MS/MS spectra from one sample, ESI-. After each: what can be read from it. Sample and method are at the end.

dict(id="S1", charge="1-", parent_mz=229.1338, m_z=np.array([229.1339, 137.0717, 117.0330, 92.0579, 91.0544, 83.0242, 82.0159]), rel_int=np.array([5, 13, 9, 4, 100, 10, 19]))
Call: Ion formula probably C14H17N2O-. May be an in-source fragment.
Peak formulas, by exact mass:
- m/z 82.0159 C3H2N2O-•
- m/z 83.0242 C3H3N2O- loss of C11H14
- m/z 91.0544 C7H7- loss of C7H10N2O
- m/z 117.0330 C8H5O- loss of C6H12N2
- m/z 137.0717 C7H9N2O- loss of C7H8
- m/z 229.1339 precursor

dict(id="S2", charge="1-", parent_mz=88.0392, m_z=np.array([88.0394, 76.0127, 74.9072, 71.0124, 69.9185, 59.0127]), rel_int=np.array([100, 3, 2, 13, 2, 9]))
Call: The ion is C3H6NO2-. May be an in-source fragment.
Peak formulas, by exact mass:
- m/z 59.0127 C2H3O2- loss of CH3N
- m/z 71.0124 C3H3O2- loss of NH3
- m/z 88.0394 precursor

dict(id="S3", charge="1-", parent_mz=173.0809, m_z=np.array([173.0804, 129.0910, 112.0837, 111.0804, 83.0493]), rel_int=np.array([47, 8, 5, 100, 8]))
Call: [M-H]-, C8H14O4, O=C(O)CCCCCCC(=O)O, Suberic acid [level 2] Lipid shorthand: FA 8:1;O2. Isomers are not excluded.
Peak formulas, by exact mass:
- m/z 83.0493 C5H7O- loss of C3H6O3
- m/z 111.0804 C7H11O- loss of CH2O3
- m/z 129.0910 C7H13O2- loss of CO2
- m/z 173.0804 precursor

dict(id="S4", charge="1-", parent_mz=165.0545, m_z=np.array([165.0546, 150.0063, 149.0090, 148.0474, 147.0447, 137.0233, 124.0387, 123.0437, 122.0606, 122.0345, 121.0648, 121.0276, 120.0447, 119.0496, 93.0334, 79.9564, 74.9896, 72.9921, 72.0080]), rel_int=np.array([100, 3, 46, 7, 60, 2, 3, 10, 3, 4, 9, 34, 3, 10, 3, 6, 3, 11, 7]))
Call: The ion is C9H9O3-.
Peak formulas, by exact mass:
- m/z 72.9921 C2HO3- loss of C7H8
- m/z 93.0334 C6H5O- loss of C3H4O2
- m/z 119.0496 C8H7O- loss of CH2O2
- m/z 121.0276 C7H5O2- loss of C2H4O
- m/z 121.0648 C8H9O- loss of CO2
- m/z 123.0437 C7H7O2- loss of C2H2O
- m/z 137.0233 C7H5O3- loss of C2H4
- m/z 147.0447 C9H7O2- loss of H2O
- m/z 165.0546 precursor

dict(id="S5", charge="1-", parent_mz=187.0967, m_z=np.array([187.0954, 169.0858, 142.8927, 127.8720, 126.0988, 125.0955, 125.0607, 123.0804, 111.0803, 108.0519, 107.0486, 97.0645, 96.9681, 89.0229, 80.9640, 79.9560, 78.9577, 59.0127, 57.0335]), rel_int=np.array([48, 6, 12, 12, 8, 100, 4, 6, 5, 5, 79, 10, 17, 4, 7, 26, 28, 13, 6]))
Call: The ion is C9H15O4-. Likely class: Fatty Acyls.
Peak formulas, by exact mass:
- m/z 57.0335 C3H5O- loss of C6H10O3
- m/z 59.0127 C2H3O2- loss of C7H12O2
- m/z 89.0229 C3H5O3- loss of C6H10O
- m/z 97.0645 C6H9O- loss of C3H6O3
- m/z 107.0486 C7H7O- loss of C2H8O3
- m/z 111.0803 C7H11O- loss of C2H4O3
- m/z 123.0804 C8H11O- loss of CH2O2 + H2O
- m/z 125.0607 C7H9O2- loss of C2H6O2
- m/z 125.0955 C8H13O- loss of CH2O3
- m/z 169.0858 C9H13O3- loss of H2O
- m/z 187.0954 precursor

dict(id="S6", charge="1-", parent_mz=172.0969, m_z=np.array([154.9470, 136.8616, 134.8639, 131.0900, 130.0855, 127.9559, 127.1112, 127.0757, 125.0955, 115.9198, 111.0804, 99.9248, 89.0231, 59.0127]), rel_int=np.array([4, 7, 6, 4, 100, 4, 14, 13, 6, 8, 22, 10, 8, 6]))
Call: Likely formula C8H15NO3 ([M-H]-, ion C8H14NO3-). Likely class: Carboxylic acids and derivatives.
Structure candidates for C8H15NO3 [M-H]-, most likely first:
- N-Acetyl-allo-isoleucine, CCC(C)C(NC(C)=O)C(=O)O, p=19%
- N-acetyl-l-leucine, CC(=O)NC(CC(C)C)C(=O)O, p=14%
- N-acetyl-d-norleucine, CCCCC(NC(C)=O)C(=O)O, p=13%
- something else, p=54%
Peak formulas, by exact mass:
- m/z 59.0127 C2H3O2- loss of C6H11NO
- m/z 89.0231 C3H5O3- loss of C5H9N
- m/z 111.0804 C7H11O- loss of CH3NO2
- m/z 127.0757 C7H11O2- loss of CH3NO
- m/z 130.0855 C6H12NO2- loss of C2H2O

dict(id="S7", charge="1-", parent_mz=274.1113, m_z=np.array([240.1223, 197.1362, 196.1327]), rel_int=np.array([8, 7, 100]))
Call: Likely formula C12H21NO4S ([M-H]-, ion C12H20NO4S-). Likely class: Carboxylic acids and derivatives.
Peak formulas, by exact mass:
- m/z 196.1327 C11H18NO2- loss of CH2O2S
- m/z 240.1223 C12H18NO4- loss of H2S

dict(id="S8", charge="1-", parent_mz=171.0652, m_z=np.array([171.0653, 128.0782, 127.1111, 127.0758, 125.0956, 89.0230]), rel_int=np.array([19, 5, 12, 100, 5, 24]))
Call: Likely formula C8H12O4 ([M-H]-, ion C8H11O4-).
Peak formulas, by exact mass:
- m/z 89.0230 C3H5O3- loss of C5H6O
- m/z 127.0758 C7H11O2- loss of CO2
- m/z 171.0653 precursor

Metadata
Source given for the study: Rattus norvegicus
Mass spectrometer: Thermo Q Exactive HF-X Orbitrap
Method: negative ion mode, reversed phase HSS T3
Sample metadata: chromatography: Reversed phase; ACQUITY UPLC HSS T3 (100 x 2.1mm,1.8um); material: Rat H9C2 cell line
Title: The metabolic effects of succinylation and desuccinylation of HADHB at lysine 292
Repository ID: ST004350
